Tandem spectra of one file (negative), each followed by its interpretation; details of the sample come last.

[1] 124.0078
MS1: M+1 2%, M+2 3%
(64.970 24) <HO2S- (C2H5NO lost)>
(66.035 22)
(68.934 12)
(79.958 1000)
(80.965 24) <HO3S- (C2H5N lost)>
(82.030 17)
(93.958 14)
(94.030 97)
(94.981 16) <CH3O3S- (CH3N lost)>
(96.046 17)
(101.005 12)
(106.981 26) <C2H3O3S- (NH3 lost)>
(109.017 14)
(124.008 994) <C2H6NO3S- precursor>
What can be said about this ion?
Neutral formula C2H7NO3S ([M-H]-); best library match Taurine, SMILES NCCS(=O)(=O)O. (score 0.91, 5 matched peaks). tR 163 s. Collision energy 40.

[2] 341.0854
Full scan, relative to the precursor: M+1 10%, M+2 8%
(70.030 36) <C3H4NO->
(71.050 77) <C4H7O->
(95.935 219)
(96.942 82) <HO2S2->
(115.052 40) <C4H7N2O2->
(122.959 41) <C2H3O2S2->
(139.985 62) <C2H6NO2S2->
(145.022 28)
(146.083 203) <C6H12NO3->
(211.022 69) <C5H11N2O3S2->
(224.861 34)
(239.017 44) <C6H11N2O4S2->
(320.328 28)
(341.085 1000) <C11H21N2O6S2- precursor>
Annotation?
Ion C11H21N2O6S2-, likely [M-H]- of C11H22N2O6S2; structure open. Estimated probability 0.95. tR 165 s. Collision energy 40.
Chance of each structure for C11H22N2O6S2 [M-H]-: CC(C)(CO)C(O)C(=O)NCCC(=O)NCCS(=O)(=O)S (in silico), p=0.12; none of these, p=0.88

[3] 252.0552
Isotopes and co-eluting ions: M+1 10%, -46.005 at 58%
(62.965 116)
(79.958 507)
(80.965 1000) <HO3S->
(86.936 124)
(124.008 143) <C2H6NO3S->
(132.037 114)
(150.024 347) <C4H8NO3S->
(195.184 121)
(196.869 125)
(204.763 109)
(220.029 785) <C7H10NO5S- (CH4O lost)>
(252.055 460) <C8H14NO6S- precursor>
Annotation?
Ion formula C8H14NO6S-; adduct and structure open. Estimated probability 1.00. tR 168 s. Collision energy 40.

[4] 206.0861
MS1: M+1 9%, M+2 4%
(79.958 290)
(80.965 50) <HO3S->
(83.108 10)
(85.910 9)
(105.077 10)
(106.981 16) <C2H3O3S- (C6H13N lost)>
(150.024 61) <C4H8NO3S- (C4H8 lost)>
(164.039 10)
(169.114 10)
(206.086 1000) <C8H16NO3S- precursor>
Best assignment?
Ion C8H16NO3S-, likely [M-H]- of C8H17NO3S; structure open. Estimated probability 0.99. tR 171 s. Collision energy 40.
Chance of each structure for C8H17NO3S [M-H]-: CHES, O=S(=O)(O)CCNC1CCCCC1, p=0.18; C=CCCCN(C)CCS(=O)(=O)O (in silico), p=0.05; none of these, p=0.77

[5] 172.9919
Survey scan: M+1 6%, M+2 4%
(76.970 14)
(79.958 126)
(93.035 1000) <C6H5O- (SO3 lost)>
(94.038 22)
(154.948 361)
(155.947 10)
(172.992 475) <C6H5O4S- precursor>
Identity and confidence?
C6H6O4S, seen as [M-H]-; assigned to Phenylsulfate, O=S(=O)(O)Oc1ccccc1. Estimated probability 0.91. tR 172 s. Collision energy 40.
Chance of each structure for C6H6O4S [M-H]-: Phenylsulfate, O=S(=O)(O)Oc1ccccc1, p=0.91; none of these, p=0.09

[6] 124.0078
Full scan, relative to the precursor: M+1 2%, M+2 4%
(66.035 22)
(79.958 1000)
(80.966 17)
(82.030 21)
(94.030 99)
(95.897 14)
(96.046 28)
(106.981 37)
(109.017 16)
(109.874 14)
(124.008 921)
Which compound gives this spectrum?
C2H7NO3S, seen as [M-H]-; assigned to Taurine, NCCS(=O)(=O)O. Estimated probability 0.95. tR 173 s. Collision energy 40.
Chance of each structure for C2H7NO3S [M-H]-: Taurine, NCCS(=O)(=O)O, p=0.95; none of these, p=0.05

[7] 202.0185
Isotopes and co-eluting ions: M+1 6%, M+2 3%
(66.035 40) <C4H4N->
(79.957 61)
(80.965 107) <HO3S->
(94.030 1000) <C5H4NO->
(95.033 20)
(106.981 45) <C2H3O3S- (C5H5NO lost)>
(202.019 557) <C7H8NO4S- precursor>
Best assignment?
Ion formula C7H8NO4S-; adduct and structure open. Estimated probability 1.00. tR 175 s. Collision energy 40.

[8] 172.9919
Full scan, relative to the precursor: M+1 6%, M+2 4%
(79.958 132)
(93.035 1000) <C6H5O- (SO3 lost)>
(94.038 22)
(154.948 217)
(172.992 496) <C6H5O4S- precursor>
Identity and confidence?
C6H6O4S, seen as [M-H]-; assigned to Phenylsulfate, O=S(=O)(O)Oc1ccccc1. Estimated probability 0.91. tR 179 s. Collision energy 40.
Chance of each structure for C6H6O4S [M-H]-: Phenylsulfate, O=S(=O)(O)Oc1ccccc1, p=0.91; none of these, p=0.09

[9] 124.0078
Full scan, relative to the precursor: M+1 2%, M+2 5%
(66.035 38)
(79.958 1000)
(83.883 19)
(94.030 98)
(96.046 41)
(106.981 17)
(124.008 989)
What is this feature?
C2H7NO3S, seen as [M-H]-; assigned to Taurine, NCCS(=O)(=O)O. Estimated probability 0.95. tR 181 s. Collision energy 40.
Chance of each structure for C2H7NO3S [M-H]-: Taurine, NCCS(=O)(=O)O, p=0.95; none of these, p=0.05

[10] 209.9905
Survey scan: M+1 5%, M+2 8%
(79.957 14)
(80.965 1000) <HO3S->
(102.002 34)
(109.134 10)
(121.992 24)
(128.018 86) <C5H6NOS- (H2O3S lost)>
(133.992 80) <C3H4NO3S- (C2H4OS lost)>
(193.098 10)
(209.991 540) <C5H8NO4S2- precursor>
Annotation?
Ion C5H8NO4S2-, likely [M-H]- of C5H9NO4S2; structure open. Estimated probability 0.99. tR 182 s. Collision energy 40.

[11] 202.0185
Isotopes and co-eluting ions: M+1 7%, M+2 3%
(66.035 29)
(72.009 124) <C2H2NO2->
(74.025 260) <C2H4NO2->
(79.957 69)
(80.965 122) <HO3S->
(94.030 1000) <C5H4NO->
(95.033 17)
(106.981 48) <C2H3O3S- (C5H5NO lost)>
(116.051 671)
(130.067 27)
(142.067 183)
(159.093 100)
(186.057 28)
(202.018 589) <C7H8NO4S- precursor>
Best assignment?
Ion C7H8NO4S-, likely [M-H]- of C7H9NO4S; structure open. Estimated probability 0.92. tR 183 s. Collision energy 40.

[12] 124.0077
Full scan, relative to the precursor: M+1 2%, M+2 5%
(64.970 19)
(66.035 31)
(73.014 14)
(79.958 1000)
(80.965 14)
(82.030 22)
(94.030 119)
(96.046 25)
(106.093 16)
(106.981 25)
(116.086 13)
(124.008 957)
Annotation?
C2H7NO3S, seen as [M-H]-; assigned to Taurine, NCCS(=O)(=O)O. Estimated probability 0.95. tR 184 s. Collision energy 40.
Chance of each structure for C2H7NO3S [M-H]-: Taurine, NCCS(=O)(=O)O, p=0.95; none of these, p=0.05

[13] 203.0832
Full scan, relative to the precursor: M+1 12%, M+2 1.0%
(72.009 228) <C2H2NO2->
(74.025 442) <C2H4NO2- glycinate>
(116.051 1000) <C8H6N- (C3H5NO2 lost)>
(142.067 223) <C10H8N- (CH3NO2 lost)>
(159.093 182) <C10H11N2- (CO2 lost)>
(176.976 22)
(186.056 63) <C11H8NO2- (NH3 lost)>
(203.083 820) <C11H11N2O2- precursor>
Which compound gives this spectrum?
Level 2: Tryptophan | C11H12N2O2 | [M-H]- | NC(Cc1c[nH]c2ccccc12)C(=O)O No standard was run, so an isomer is possible. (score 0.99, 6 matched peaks). tR 189 s. Collision energy 40.

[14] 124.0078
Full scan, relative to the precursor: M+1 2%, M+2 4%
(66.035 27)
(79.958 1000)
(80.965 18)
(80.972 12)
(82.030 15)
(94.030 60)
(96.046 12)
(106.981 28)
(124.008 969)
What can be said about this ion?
C2H7NO3S, seen as [M-H]-; assigned to Taurine, NCCS(=O)(=O)O. Class: Organic sulfonic acids and derivatives. Estimated probability 0.95. tR 191 s. Collision energy 40.
Chance of each structure for C2H7NO3S [M-H]-: Taurine, NCCS(=O)(=O)O, p=0.95; none of these, p=0.05

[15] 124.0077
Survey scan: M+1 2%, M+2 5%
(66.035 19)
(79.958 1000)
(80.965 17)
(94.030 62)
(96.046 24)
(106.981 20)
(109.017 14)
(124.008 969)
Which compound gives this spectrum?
C2H7NO3S, seen as [M-H]-; assigned to Taurine, NCCS(=O)(=O)O. Estimated probability 0.95. tR 194 s. Collision energy 40.
Chance of each structure for C2H7NO3S [M-H]-: Taurine, NCCS(=O)(=O)O, p=0.95; none of these, p=0.05

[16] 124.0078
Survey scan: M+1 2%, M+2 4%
(64.970 13) <HO2S- (C2H5NO lost)>
(66.035 13)
(68.933 11)
(79.958 1000)
(80.965 13) <HO3S- (C2H5N lost)>
(82.030 17)
(94.030 70)
(94.981 14) <CH3O3S- (CH3N lost)>
(96.046 18)
(98.074 10)
(106.981 19) <C2H3O3S- (NH3 lost)>
(109.017 10)
(124.008 964) <C2H6NO3S- precursor>
Best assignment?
Putatively Taurine (C2H7NO3S, [M-H]-): NCCS(=O)(=O)O. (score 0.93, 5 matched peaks). tR 198 s. Collision energy 40.

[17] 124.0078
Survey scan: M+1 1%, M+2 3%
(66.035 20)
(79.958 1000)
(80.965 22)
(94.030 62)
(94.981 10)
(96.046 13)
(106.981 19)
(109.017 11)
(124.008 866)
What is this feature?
C2H7NO3S, seen as [M-H]-; assigned to Taurine, NCCS(=O)(=O)O. Estimated probability 0.95. tR 201 s. Collision energy 40.
Chance of each structure for C2H7NO3S [M-H]-: Taurine, NCCS(=O)(=O)O, p=0.95; none of these, p=0.05

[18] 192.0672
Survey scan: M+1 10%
(61.989 34)
(74.025 1000) <C2H4NO2->
(77.910 13)
(79.958 14)
(103.949 15)
(124.008 53)
(146.034 12)
(181.087 12)
(192.067 45) <C10H10NO3- precursor>
Which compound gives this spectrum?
Ion formula C10H10NO3-; adduct and structure open. Estimated probability 0.93. tR 202 s. Collision energy 40.

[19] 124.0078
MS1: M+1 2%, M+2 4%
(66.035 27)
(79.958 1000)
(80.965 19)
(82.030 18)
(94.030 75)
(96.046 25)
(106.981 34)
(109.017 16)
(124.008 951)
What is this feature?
C2H7NO3S, seen as [M-H]-; assigned to Taurine, NCCS(=O)(=O)O. Estimated probability 0.95. tR 205 s. Collision energy 40.
Chance of each structure for C2H7NO3S [M-H]-: Taurine, NCCS(=O)(=O)O, p=0.95; none of these, p=0.05

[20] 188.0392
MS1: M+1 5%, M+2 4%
(61.988 18)
(75.876 7)
(79.958 468)
(80.051 97) <C5H6N->
(80.965 139) <HO3S->
(99.926 19)
(100.858 7)
(100.954 11)
(106.981 169) <C2H3O3S- (C5H7N lost)>
(138.170 7)
(141.869 38)
(159.879 58)
(188.039 1000) <C7H10NO3S- precursor>
Best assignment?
Ion formula C7H10NO3S-; adduct and structure open. Estimated probability 1.00. tR 207 s. Collision energy 40.

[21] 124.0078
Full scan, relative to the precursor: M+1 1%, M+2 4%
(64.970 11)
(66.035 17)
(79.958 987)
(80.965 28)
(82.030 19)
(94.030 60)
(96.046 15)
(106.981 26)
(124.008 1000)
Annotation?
C2H7NO3S, seen as [M-H]-; assigned to Taurine, NCCS(=O)(=O)O. Class: Organic sulfonic acids and derivatives. Estimated probability 0.95. tR 212 s. Collision energy 40.
Chance of each structure for C2H7NO3S [M-H]-: Taurine, NCCS(=O)(=O)O, p=0.95; none of these, p=0.05

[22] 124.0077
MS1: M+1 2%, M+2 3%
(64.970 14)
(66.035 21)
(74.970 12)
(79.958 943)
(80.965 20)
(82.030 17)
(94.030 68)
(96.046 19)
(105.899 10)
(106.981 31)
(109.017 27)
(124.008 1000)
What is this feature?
C2H7NO3S, seen as [M-H]-; assigned to Taurine, NCCS(=O)(=O)O. Estimated probability 0.95. tR 216 s. Collision energy 40.
Chance of each structure for C2H7NO3S [M-H]-: Taurine, NCCS(=O)(=O)O, p=0.95; none of these, p=0.05

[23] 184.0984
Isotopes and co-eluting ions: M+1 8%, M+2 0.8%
(57.035 221) <C3H5O->
(71.034 80)
(80.051 183) <C5H6N->
(122.098 862) <C8H12N- (CH2O3 lost)>
(140.109 1000) <C8H14NO- (CO2 lost)>
(184.099 391) <C9H14NO3- precursor>
What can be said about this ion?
Ion C9H14NO3-, likely [M-H]- of C9H15NO3; structure open. Estimated probability 0.99. tR 220 s. Collision energy 40.

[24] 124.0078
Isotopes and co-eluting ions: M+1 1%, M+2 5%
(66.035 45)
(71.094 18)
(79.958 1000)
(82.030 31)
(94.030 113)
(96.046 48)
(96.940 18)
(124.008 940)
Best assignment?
C2H7NO3S, seen as [M-H]-; assigned to Taurine, NCCS(=O)(=O)O. Class: Organic sulfonic acids and derivatives. Estimated probability 0.95. tR 222 s. Collision energy 40.
Chance of each structure for C2H7NO3S [M-H]-: Taurine, NCCS(=O)(=O)O, p=0.95; none of these, p=0.05

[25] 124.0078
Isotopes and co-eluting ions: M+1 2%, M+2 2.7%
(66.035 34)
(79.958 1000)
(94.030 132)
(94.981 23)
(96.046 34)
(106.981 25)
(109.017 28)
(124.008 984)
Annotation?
C2H7NO3S, seen as [M-H]-; assigned to Taurine, NCCS(=O)(=O)O. Estimated probability 0.95. tR 226 s. Collision energy 40.
Chance of each structure for C2H7NO3S [M-H]-: Taurine, NCCS(=O)(=O)O, p=0.95; none of these, p=0.05

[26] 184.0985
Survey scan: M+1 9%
(57.035 138) <C3H5O->
(66.035 100) <C4H4N->
(82.066 839) <C5H8N->
(84.082 463) <C5H10N->
(122.098 592) <C8H12N- (CH2O3 lost)>
(128.072 113) <C6H10NO2- (C3H4O lost)>
(140.109 1000) <C8H14NO- (CO2 lost)>
(184.098 211) <C9H14NO3- precursor>
What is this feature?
Ion C9H14NO3-, likely [M-H]- of C9H15NO3; structure open. Estimated probability 0.90. tR 232 s. Collision energy 40.
Chance of each structure for C9H15NO3 [M-H]-: 6-methyl-3-(2-methylpropyl)morpholine-2,5-dione, CC(C)CC1NC(=O)C(C)OC1=O, p=0.19; 4-methyl-2-(prop-2-enoylamino)pentanoic acid, C=CC(=O)NC(CC(C)C)C(=O)O, p=0.17; CC(C)CC1=NOC(C)(C(=O)O)C1, p=0.08; 5-acetyl-4-butyl-1,3-oxazolidin-2-one, CCCCC1NC(=O)OC1C(C)=O, p=0.04; 3-butyl-5-methyl-4H-1,2-oxazole-5-carboxylic acid, CCCCC1=NOC(C)(C(=O)O)C1, p=0.04; none of these, p=0.48

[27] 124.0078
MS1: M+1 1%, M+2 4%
(64.971 11) <HO2S- (C2H5NO lost)>
(65.996 10)
(66.035 18)
(79.958 993)
(80.965 15) <HO3S- (C2H5N lost)>
(94.030 64)
(94.981 12) <CH3O3S- (CH3N lost)>
(96.046 22)
(106.981 31) <C2H3O3S- (NH3 lost)>
(109.017 20)
(124.008 1000) <C2H6NO3S- precursor>
Best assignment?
Putatively Taurine (C2H7NO3S, [M-H]-): NCCS(=O)(=O)O Stereochemistry is not determined. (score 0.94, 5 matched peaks). tR 232 s. Collision energy 40.

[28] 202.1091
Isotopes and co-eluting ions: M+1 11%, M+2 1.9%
(79.957 88)
(100.000 77)
(114.093 90) <C6H12NO- (C3H4O3 lost)>
(130.088 235) <C6H12NO2- (C3H4O2 lost)>
(158.119 272) <C8H16NO2- (CO2 lost)>
(202.109 1000) <C9H16NO4- precursor>
Which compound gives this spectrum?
Ion C9H16NO4-, likely [M-H]- of C9H17NO4; structure open. Estimated probability 0.93. tR 234 s. Collision energy 40.
Chance of each structure for C9H17NO4 [M-H]-: N-Lactoyl-leucine (N-Lac-Leu), CC(C)CC(NC(=O)C(C)O)C(=O)O, p=0.23; none of these, p=0.77

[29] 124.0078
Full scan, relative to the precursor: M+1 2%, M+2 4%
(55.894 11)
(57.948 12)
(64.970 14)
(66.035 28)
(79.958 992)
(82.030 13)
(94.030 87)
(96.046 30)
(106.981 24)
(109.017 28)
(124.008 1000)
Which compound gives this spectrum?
C2H7NO3S, seen as [M-H]-; assigned to Taurine, NCCS(=O)(=O)O. Estimated probability 0.95. tR 240 s. Collision energy 40.
Chance of each structure for C2H7NO3S [M-H]-: Taurine, NCCS(=O)(=O)O, p=0.95; none of these, p=0.05

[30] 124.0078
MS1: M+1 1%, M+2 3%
(64.970 16) <HO2S- (C2H5NO lost)>
(66.032 10)
(66.035 16)
(79.958 941)
(80.965 15) <HO3S- (C2H5N lost)>
(82.030 17)
(94.030 70)
(94.981 16) <CH3O3S- (CH3N lost)>
(96.046 15)
(99.932 11)
(106.981 28) <C2H3O3S- (NH3 lost)>
(109.017 12)
(124.008 1000) <C2H6NO3S- precursor>
Identity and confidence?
[M-H]-, C2H7NO3S, NCCS(=O)(=O)O, Taurine [level 2]. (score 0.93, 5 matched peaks). tR 243 s. Collision energy 40.

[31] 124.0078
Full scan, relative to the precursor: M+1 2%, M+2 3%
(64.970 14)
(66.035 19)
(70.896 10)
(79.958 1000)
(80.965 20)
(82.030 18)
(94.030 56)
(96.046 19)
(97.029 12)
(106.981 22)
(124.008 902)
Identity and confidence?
C2H7NO3S, seen as [M-H]-; assigned to Taurine, NCCS(=O)(=O)O. Estimated probability 0.95. tR 247 s. Collision energy 40.
Chance of each structure for C2H7NO3S [M-H]-: Taurine, NCCS(=O)(=O)O, p=0.95; none of these, p=0.05

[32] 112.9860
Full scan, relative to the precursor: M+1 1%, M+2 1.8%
(54.019 99)
(54.082 85)
(55.071 88)
(66.912 95)
(68.996 1000) <CF3- (CO2 lost)>
(83.909 94)
Best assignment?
Ion C2F3O2-, likely [M-H]- of C2HF3O2; structure open. Estimated probability 0.96. tR 247 s. Collision energy 40.
Chance of each structure for C2HF3O2 [M-H]-: Trifluoroacetic acid, O=C(O)C(F)(F)F, p=0.50; 2,2-difluoro-2-hydroxyacetyl fluoride, O=C(F)C(O)(F)F, p=0.09; 3,3,4-trifluorodioxetane, FC1OOC1(F)F, p=0.04; none of these, p=0.37

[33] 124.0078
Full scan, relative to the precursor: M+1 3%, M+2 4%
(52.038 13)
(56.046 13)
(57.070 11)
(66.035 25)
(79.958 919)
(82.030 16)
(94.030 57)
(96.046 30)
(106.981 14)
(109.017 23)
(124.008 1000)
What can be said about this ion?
C2H7NO3S, seen as [M-H]-; assigned to Taurine, NCCS(=O)(=O)O. Estimated probability 0.95. tR 250 s. Collision energy 40.
Chance of each structure for C2H7NO3S [M-H]-: Taurine, NCCS(=O)(=O)O, p=0.95; none of these, p=0.05

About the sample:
Sample origin: Homo sapiens
Instrument: Thermo Q Exactive HF-X Orbitrap
Sample: material: monocytes (cultured cells); method: reversed phase C18, negative mode; treatment: beta-glucan plus physiologic carbon sources; sample source: Cultured cells
Dataset: Lactate activates trained immunity by fueling the tricarboxylic acid cycle and regulating histone lactylation
Repository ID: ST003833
